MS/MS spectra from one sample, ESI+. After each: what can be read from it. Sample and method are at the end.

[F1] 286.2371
(86.0965, 18%) [C5H12N+]
(100.1121, 100%) [C6H14N+]
(114.1277, 14%) [C7H16N+]
(128.1069, 10%) [C7H14NO+]
(132.1019, 7%) [C6H14NO2+]
(172.1332, 7%) [C9H18NO2+]
(210.1854, 4%) [C13H24NO+ (C3H8O2 lost)]
(227.1067, 23%)
(228.1959, 7%) [C13H26NO2+ (C3H6O lost)]
(286.2371, 5%) [precursor]
Interpretation: The ion is C16H32NO3+. Estimated probability 0.98. Observed at 164 s.

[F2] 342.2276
(67.0546, 14%) [C5H7+]
(69.0702, 12%) [C5H9+]
(71.0858, 13%) [C5H11+]
(79.0544, 9%) [C6H7+]
(81.0700, 15%) [C6H9+]
(91.0543, 9%) [C7H7+]
(93.0699, 13%) [C7H9+]
(95.0855, 30%) [C7H11+]
(99.0805, 16%) [C6H11O+]
(105.0699, 9%) [C8H9+]
(109.1011, 10%) [C8H13+]
(121.1012, 10%) [C9H13+]
(123.0804, 8%) [C8H11O+]
(166.1226, 9%) [C10H16NO+]
(178.1228, 14%) [C11H16NO+]
(190.1232, 9%)
(192.1020, 9%)
(206.1176, 23%)
(208.1334, 14%) [C12H18NO2+]
(224.1283, 15%) [C12H18NO3+]
(260.2002, 11%) [C17H26NO+ (CH6O4 lost)]
(284.2209, 9%) [C16H30NO3+ (C2H2O2 lost)]
(288.1952, 26%) [C18H26NO2+ (3 H2O lost)]
(306.1495, 19%)
(306.2057, 52%) [C18H28NO3+ (2 H2O lost)]
(324.2173, 100%) [C18H30NO4+ (H2O lost)]
(324.2532, 11%)
(325.2214, 10%)
Interpretation: Likely formula C18H31NO5 ([M+H]+, ion C18H32NO5+). Estimated probability 0.91. Observed at 168 s.

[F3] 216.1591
(57.0704, 53%) [C4H9+]
(69.0338, 7%) [C4H5O+]
(85.0649, 5%) [C5H9O+]
(86.0965, 100%) [C5H12N+]
(132.1020, 33%) [C6H14NO2+ (C5H8O lost)]
(170.1539, 8%) [C10H20NO+ (CH2O2 lost)]
Interpretation: Likely formula C11H21NO3 ([M+H]+, ion C11H22NO3+). Likely class: Carboxylic acids and derivatives. Estimated probability 0.94. Observed at 160 s.
Possible structures for C11H21NO3 [M+H]+ (probability): 4-methyl-2-(3-methylbutanoylamino)pentanoic acid, CC(C)CC(=O)NC(CC(C)C)C(=O)O (in silico) (5%) | 4-methyl-2-(2-methylbutanoylamino)pentanoic acid, CCC(C)C(=O)NC(CC(C)C)C(=O)O (5%) | none of these (90%)

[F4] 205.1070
(59.0496, 100%) [C3H7O+]
(69.0338, 16%) [C4H5O+]
(87.0441, 80%) [C4H7O2+]
(101.0597, 68%) [C5H9O2+]
(105.0546, 6%) [C4H9O3+]
(119.0703, 31%) [C5H11O3+ (C4H6O2 lost)]
Interpretation: Likely formula C9H16O5 ([M+H]+, ion C9H17O5+). Estimated probability 0.98. Observed at 159 s.
Possible structures for C9H16O5 [M+H]+ (probability): [(2R)-4-methoxy-4-oxobutan-2-yl] (3R)-3-hydroxybutanoate, COC(=O)CC(C)OC(=O)CC(C)O (in silico) (11%) | none of these (89%)

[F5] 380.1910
(69.0338, 100%) [C4H5O+]
(87.0441, 36%) [C4H7O2+]
(90.0550, 6%)
(105.0547, 9%) [C4H9O3+]
(155.0704, 31%) [C8H11O3+]
(173.0810, 19%) [C8H13O4+]
(191.0915, 11%) [C8H15O5+]
(259.1174, 8%) [C12H19O6+]
Interpretation: The ion is C16H30NO9+. Likely class: Carboxylic acids and derivatives. Estimated probability 1.00. Observed at 159 s.

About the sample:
Source given for the study: environmental samples
Mass spectrometer: Q Exactive
Preparation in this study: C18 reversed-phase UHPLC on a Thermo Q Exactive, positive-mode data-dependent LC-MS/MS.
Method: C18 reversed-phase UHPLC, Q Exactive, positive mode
Study: EMP 500 Metabolomics
